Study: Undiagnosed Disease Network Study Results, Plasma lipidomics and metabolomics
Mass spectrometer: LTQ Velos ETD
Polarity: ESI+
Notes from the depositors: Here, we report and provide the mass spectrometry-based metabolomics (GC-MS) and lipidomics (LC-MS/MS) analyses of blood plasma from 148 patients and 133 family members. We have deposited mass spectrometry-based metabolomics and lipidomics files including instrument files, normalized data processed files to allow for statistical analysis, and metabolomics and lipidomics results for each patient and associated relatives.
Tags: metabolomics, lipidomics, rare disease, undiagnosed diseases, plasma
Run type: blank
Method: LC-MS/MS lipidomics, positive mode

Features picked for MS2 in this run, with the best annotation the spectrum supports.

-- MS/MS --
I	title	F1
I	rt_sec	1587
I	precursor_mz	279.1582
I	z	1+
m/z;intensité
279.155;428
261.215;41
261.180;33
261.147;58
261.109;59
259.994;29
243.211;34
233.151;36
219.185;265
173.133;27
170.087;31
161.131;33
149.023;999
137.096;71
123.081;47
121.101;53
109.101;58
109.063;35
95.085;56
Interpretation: Ion C16H23O4+, likely [M+H]+ of C16H22O4; structure open. Class: Benzene and substituted derivatives. Confidence 0.92.
Ranked candidates for C16H22O4 [M+H]+: Dibutyl phthalate, CCCCOC(=O)c1ccccc1C(=O)OCCCC, p=11%; Octyl hydrogen phthalate, CCCCCCCCOC(=O)c1ccccc1C(=O)O, p=4%; Diisobutyl phthalate, CC(C)COC(=O)c1ccccc1C(=O)OCC(C)C, p=3%; other, p=82%
Assigned peaks: 95.085 = C7H11+; 109.101 = C8H13+; 121.101 = C9H13+; 123.081 = C8H11O+; 137.096 = C9H13O+; 149.023 = C8H5O3+; 261.147 = C16H21O3+

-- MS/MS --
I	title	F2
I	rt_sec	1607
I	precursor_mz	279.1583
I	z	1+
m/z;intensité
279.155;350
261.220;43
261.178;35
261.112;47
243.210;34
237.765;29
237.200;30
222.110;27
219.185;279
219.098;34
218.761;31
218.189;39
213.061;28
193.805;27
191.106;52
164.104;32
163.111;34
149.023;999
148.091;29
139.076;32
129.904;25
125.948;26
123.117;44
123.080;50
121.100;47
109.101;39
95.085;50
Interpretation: Ion C16H23O4+, likely [M+H]+ of C16H22O4; structure open. Class: Benzene and substituted derivatives. Confidence 0.95.
Ranked candidates for C16H22O4 [M+H]+: Dibutyl phthalate, CCCCOC(=O)c1ccccc1C(=O)OCCCC, p=30%; Diisobutyl phthalate, CC(C)COC(=O)c1ccccc1C(=O)OCC(C)C, p=7%; MEHP, CCCCC(CC)COC(=O)c1ccccc1C(=O)O, p=7%; Octyl hydrogen phthalate, CCCCCCCCOC(=O)c1ccccc1C(=O)O, p=4%; other, p=52%
Assigned peaks: 95.085 = C7H11+; 121.100 = C9H13+; 123.080 = C8H11O+; 123.117 = C9H15+; 149.023 = C8H5O3+; 191.106 = C12H15O2+

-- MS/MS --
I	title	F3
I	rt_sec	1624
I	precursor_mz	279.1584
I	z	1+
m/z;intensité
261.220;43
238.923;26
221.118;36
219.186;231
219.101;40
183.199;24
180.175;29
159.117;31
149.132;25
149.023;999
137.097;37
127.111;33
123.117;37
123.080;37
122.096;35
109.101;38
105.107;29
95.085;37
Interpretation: Ion C16H23O4+, likely [M+H]+ of C16H22O4; structure open. Confidence 0.95.
Ranked candidates for C16H22O4 [M+H]+: Dibutyl phthalate, CCCCOC(=O)c1ccccc1C(=O)OCCCC, p=30%; Diisobutyl phthalate, CC(C)COC(=O)c1ccccc1C(=O)OCC(C)C, p=7%; MEHP, CCCCC(CC)COC(=O)c1ccccc1C(=O)O, p=7%; Octyl hydrogen phthalate, CCCCCCCCOC(=O)c1ccccc1C(=O)O, p=4%; other, p=52%
Assigned peaks: 149.023 = C8H5O3+; 219.101 = C13H15O3+

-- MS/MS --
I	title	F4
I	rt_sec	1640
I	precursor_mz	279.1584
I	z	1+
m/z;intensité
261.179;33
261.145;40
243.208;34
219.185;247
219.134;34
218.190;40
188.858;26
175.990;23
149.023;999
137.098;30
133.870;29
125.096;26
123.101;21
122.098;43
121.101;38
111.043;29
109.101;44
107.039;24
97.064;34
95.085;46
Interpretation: Ion C16H23O4+, likely [M+H]+ of C16H22O4; structure open. Class: Benzene and substituted derivatives. Confidence 0.92.
Ranked candidates for C16H22O4 [M+H]+: Dibutyl phthalate, CCCCOC(=O)c1ccccc1C(=O)OCCCC, p=11%; Octyl hydrogen phthalate, CCCCCCCCOC(=O)c1ccccc1C(=O)O, p=4%; other, p=85%
Assigned peaks: 95.085 = C7H11+; 109.101 = C8H13+; 149.023 = C8H5O3+

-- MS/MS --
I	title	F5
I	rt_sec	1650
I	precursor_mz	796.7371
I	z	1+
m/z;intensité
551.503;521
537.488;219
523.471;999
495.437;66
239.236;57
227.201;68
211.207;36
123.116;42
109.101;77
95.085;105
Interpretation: [M+NH4]+ of TG 46:0, C49H94O6 (rule-based lipid annotation). Only the total of carbons and double bonds is known.
Assigned peaks: 95.085 = C7H11+; 109.101 = C8H13+; 123.116 = C9H15+; 227.201 = C14H27O2+; 239.236 = C16H31O+; 495.437 = C31H59O4+; 523.471 = C33H63O4+; 537.488 = C34H65O4+; 551.503 = C35H67O4+

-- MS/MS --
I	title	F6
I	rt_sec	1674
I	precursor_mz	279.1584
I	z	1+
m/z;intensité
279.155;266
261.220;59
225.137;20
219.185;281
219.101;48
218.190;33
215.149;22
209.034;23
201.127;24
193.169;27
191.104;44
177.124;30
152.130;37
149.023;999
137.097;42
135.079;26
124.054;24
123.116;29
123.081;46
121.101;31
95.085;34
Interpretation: Ion C16H23O4+, likely [M+H]+ of C16H22O4; structure open. Confidence 0.95.
Ranked candidates for C16H22O4 [M+H]+: Dibutyl phthalate, CCCCOC(=O)c1ccccc1C(=O)OCCCC, p=30%; Diisobutyl phthalate, CC(C)COC(=O)c1ccccc1C(=O)OCC(C)C, p=7%; MEHP, CCCCC(CC)COC(=O)c1ccccc1C(=O)O, p=7%; Octyl hydrogen phthalate, CCCCCCCCOC(=O)c1ccccc1C(=O)O, p=4%; other, p=52%
Assigned peaks: 123.081 = C8H11O+; 137.097 = C9H13O+; 149.023 = C8H5O3+; 219.101 = C13H15O3+

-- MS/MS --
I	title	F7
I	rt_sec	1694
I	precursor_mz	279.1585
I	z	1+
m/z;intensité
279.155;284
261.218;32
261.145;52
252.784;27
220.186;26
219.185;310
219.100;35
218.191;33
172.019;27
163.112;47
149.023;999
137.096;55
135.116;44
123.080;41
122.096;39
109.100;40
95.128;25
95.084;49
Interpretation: Ion C16H23O4+, likely [M+H]+ of C16H22O4; structure open. Class: Benzene and substituted derivatives. Confidence 0.92.
Ranked candidates for C16H22O4 [M+H]+: Dibutyl phthalate, CCCCOC(=O)c1ccccc1C(=O)OCCCC, p=11%; Octyl hydrogen phthalate, CCCCCCCCOC(=O)c1ccccc1C(=O)O, p=3%; other, p=86%
Assigned peaks: 95.084 = C7H11+; 109.100 = C8H13+; 123.080 = C8H11O+; 135.116 = C10H15+; 137.096 = C9H13O+; 149.023 = C8H5O3+; 163.112 = C11H15O+

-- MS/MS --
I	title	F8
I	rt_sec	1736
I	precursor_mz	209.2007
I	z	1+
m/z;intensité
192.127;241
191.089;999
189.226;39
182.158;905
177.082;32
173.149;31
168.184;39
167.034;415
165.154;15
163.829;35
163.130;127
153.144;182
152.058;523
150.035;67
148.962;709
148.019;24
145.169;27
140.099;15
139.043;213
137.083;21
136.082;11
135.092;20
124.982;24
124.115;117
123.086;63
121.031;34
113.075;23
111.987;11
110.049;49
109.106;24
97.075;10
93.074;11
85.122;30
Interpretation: Unknown.

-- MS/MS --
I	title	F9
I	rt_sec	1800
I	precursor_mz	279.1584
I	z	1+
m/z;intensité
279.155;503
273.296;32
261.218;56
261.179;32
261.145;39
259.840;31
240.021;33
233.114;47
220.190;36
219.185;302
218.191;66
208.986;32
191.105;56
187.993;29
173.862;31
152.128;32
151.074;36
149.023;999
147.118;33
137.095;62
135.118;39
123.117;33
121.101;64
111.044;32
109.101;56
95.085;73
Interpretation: Ion C16H23O4+, likely [M+H]+ of C16H22O4; structure open. Class: Benzene and substituted derivatives. Confidence 0.95.
Assigned peaks: 95.085 = C7H11+; 109.101 = C8H13+; 121.101 = C9H13+; 137.095 = C9H13O+; 149.023 = C8H5O3+; 191.105 = C12H15O2+

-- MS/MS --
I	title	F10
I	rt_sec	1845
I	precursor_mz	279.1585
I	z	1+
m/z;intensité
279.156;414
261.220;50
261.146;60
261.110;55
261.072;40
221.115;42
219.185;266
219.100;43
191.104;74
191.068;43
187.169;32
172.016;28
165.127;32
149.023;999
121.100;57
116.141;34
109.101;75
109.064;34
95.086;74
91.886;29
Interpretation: Ion C16H23O4+, likely [M+H]+ of C16H22O4; structure open. Class: Benzene and substituted derivatives. Confidence 0.96.
Ranked candidates for C16H22O4 [M+H]+: Dibutyl phthalate, CCCCOC(=O)c1ccccc1C(=O)OCCCC, p=30%; Diisobutyl phthalate, CC(C)COC(=O)c1ccccc1C(=O)OCC(C)C, p=7%; MEHP, CCCCC(CC)COC(=O)c1ccccc1C(=O)O, p=7%; Octyl hydrogen phthalate, CCCCCCCCOC(=O)c1ccccc1C(=O)O, p=4%; other, p=52%
Assigned peaks: 95.086 = C7H11+; 109.101 = C8H13+; 121.100 = C9H13+; 149.023 = C8H5O3+; 279.156 = precursor

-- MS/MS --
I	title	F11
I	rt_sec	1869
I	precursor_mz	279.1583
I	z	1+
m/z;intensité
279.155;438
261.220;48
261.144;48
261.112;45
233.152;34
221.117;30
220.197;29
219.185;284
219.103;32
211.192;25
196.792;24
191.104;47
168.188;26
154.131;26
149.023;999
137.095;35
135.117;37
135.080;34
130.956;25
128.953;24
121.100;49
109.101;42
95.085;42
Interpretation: Ion C16H23O4+, likely [M+H]+ of C16H22O4; structure open. Class: Benzene and substituted derivatives. Confidence 0.96.
Ranked candidates for C16H22O4 [M+H]+: Dibutyl phthalate, CCCCOC(=O)c1ccccc1C(=O)OCCCC, p=30%; Diisobutyl phthalate, CC(C)COC(=O)c1ccccc1C(=O)OCC(C)C, p=7%; MEHP, CCCCC(CC)COC(=O)c1ccccc1C(=O)O, p=7%; Octyl hydrogen phthalate, CCCCCCCCOC(=O)c1ccccc1C(=O)O, p=4%; other, p=52%
Assigned peaks: 95.085 = C7H11+; 109.101 = C8H13+; 121.100 = C9H13+; 149.023 = C8H5O3+

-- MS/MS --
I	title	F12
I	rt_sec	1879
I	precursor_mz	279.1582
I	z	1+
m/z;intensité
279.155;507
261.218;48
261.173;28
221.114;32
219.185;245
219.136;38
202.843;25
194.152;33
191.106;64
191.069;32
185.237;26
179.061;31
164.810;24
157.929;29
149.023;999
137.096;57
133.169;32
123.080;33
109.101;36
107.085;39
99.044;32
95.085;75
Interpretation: Ion C16H23O4+, likely [M+H]+ of C16H22O4; structure open. Confidence 0.95.
Ranked candidates for C16H22O4 [M+H]+: Dibutyl phthalate, CCCCOC(=O)c1ccccc1C(=O)OCCCC, p=30%; Diisobutyl phthalate, CC(C)COC(=O)c1ccccc1C(=O)OCC(C)C, p=7%; MEHP, CCCCC(CC)COC(=O)c1ccccc1C(=O)O, p=7%; Octyl hydrogen phthalate, CCCCCCCCOC(=O)c1ccccc1C(=O)O, p=4%; other, p=52%
Assigned peaks: 95.085 = C7H11+; 137.096 = C9H13O+; 149.023 = C8H5O3+; 191.106 = C12H15O2+

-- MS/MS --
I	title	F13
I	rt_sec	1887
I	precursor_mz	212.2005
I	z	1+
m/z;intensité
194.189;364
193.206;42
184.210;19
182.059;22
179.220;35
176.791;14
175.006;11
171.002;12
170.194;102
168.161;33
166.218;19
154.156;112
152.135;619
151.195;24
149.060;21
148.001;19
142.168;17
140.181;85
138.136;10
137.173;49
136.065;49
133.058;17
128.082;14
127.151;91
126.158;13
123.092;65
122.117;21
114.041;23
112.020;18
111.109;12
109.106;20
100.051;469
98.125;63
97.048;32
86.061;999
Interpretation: Composition C13H26NO+; not identified further. Confidence 0.92.
Assigned peaks: 86.061 = C4H8NO+; 194.189 = C13H24N+

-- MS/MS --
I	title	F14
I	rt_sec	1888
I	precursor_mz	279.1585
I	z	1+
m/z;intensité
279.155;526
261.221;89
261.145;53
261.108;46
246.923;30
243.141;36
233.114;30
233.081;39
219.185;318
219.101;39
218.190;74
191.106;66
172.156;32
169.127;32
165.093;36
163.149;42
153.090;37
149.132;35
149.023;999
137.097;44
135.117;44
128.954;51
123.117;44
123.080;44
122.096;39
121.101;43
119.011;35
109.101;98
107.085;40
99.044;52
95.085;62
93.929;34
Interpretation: Ion C16H23O4+, likely [M+H]+ of C16H22O4; structure open. Class: Benzene and substituted derivatives. Confidence 0.95.
Ranked candidates for C16H22O4 [M+H]+: Dibutyl phthalate, CCCCOC(=O)c1ccccc1C(=O)OCCCC, p=30%; Diisobutyl phthalate, CC(C)COC(=O)c1ccccc1C(=O)OCC(C)C, p=7%; MEHP, CCCCC(CC)COC(=O)c1ccccc1C(=O)O, p=7%; Octyl hydrogen phthalate, CCCCCCCCOC(=O)c1ccccc1C(=O)O, p=4%; other, p=52%
Assigned peaks: 95.085 = C7H11+; 99.044 = C5H7O2+; 107.085 = C8H11+; 109.101 = C8H13+; 121.101 = C9H13+; 123.080 = C8H11O+; 123.117 = C9H15+; 135.117 = C10H15+; 137.097 = C9H13O+; 149.023 = C8H5O3+; 163.149 = C12H19+; 191.106 = C12H15O2+

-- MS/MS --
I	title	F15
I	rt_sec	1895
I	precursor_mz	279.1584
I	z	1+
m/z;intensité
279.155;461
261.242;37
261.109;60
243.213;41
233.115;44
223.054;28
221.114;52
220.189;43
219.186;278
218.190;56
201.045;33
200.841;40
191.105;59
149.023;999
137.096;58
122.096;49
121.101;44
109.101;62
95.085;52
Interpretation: Ion C16H23O4+, likely [M+H]+ of C16H22O4; structure open. Class: Benzene and substituted derivatives. Confidence 0.96.
Ranked candidates for C16H22O4 [M+H]+: Dibutyl phthalate, CCCCOC(=O)c1ccccc1C(=O)OCCCC, p=30%; Diisobutyl phthalate, CC(C)COC(=O)c1ccccc1C(=O)OCC(C)C, p=7%; MEHP, CCCCC(CC)COC(=O)c1ccccc1C(=O)O, p=7%; Octyl hydrogen phthalate, CCCCCCCCOC(=O)c1ccccc1C(=O)O, p=4%; other, p=52%
Assigned peaks: 95.085 = C7H11+; 109.101 = C8H13+; 121.101 = C9H13+; 137.096 = C9H13O+; 149.023 = C8H5O3+; 191.105 = C12H15O2+

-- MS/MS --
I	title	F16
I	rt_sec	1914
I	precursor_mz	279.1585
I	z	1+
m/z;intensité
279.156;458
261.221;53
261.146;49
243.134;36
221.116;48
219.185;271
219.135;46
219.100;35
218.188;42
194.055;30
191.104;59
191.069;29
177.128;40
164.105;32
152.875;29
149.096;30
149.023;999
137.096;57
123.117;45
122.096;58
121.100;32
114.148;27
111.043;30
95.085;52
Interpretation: Ion C16H23O4+, likely [M+H]+ of C16H22O4; structure open. Class: Benzene and substituted derivatives. Confidence 0.95.
Ranked candidates for C16H22O4 [M+H]+: Dibutyl phthalate, CCCCOC(=O)c1ccccc1C(=O)OCCCC, p=30%; Diisobutyl phthalate, CC(C)COC(=O)c1ccccc1C(=O)OCC(C)C, p=7%; MEHP, CCCCC(CC)COC(=O)c1ccccc1C(=O)O, p=7%; Octyl hydrogen phthalate, CCCCCCCCOC(=O)c1ccccc1C(=O)O, p=4%; other, p=52%
Assigned peaks: 95.085 = C7H11+; 123.117 = C9H15+; 137.096 = C9H13O+; 149.023 = C8H5O3+; 177.128 = C12H17O+; 221.116 = C13H17O3+

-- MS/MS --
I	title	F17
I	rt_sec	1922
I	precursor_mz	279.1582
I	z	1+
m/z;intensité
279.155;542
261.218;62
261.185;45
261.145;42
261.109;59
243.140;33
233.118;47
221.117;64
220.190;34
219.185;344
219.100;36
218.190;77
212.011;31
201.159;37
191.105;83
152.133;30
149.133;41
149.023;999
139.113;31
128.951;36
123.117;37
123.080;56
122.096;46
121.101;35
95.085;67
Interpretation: Ion C16H23O4+, likely [M+H]+ of C16H22O4; structure open. Class: Benzene and substituted derivatives. Confidence 0.96.
Ranked candidates for C16H22O4 [M+H]+: Dibutyl phthalate, CCCCOC(=O)c1ccccc1C(=O)OCCCC, p=30%; Diisobutyl phthalate, CC(C)COC(=O)c1ccccc1C(=O)OCC(C)C, p=7%; MEHP, CCCCC(CC)COC(=O)c1ccccc1C(=O)O, p=7%; Octyl hydrogen phthalate, CCCCCCCCOC(=O)c1ccccc1C(=O)O, p=4%; other, p=52%
Assigned peaks: 95.085 = C7H11+; 123.080 = C8H11O+; 149.023 = C8H5O3+; 149.133 = C11H17+; 221.117 = C13H17O3+; 233.118 = C14H17O3+

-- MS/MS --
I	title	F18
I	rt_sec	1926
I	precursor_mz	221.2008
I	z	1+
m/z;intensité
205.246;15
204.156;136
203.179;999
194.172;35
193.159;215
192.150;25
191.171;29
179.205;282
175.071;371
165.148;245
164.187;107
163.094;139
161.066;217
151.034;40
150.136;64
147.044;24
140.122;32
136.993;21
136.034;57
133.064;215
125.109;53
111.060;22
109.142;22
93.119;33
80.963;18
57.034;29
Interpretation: No annotation.
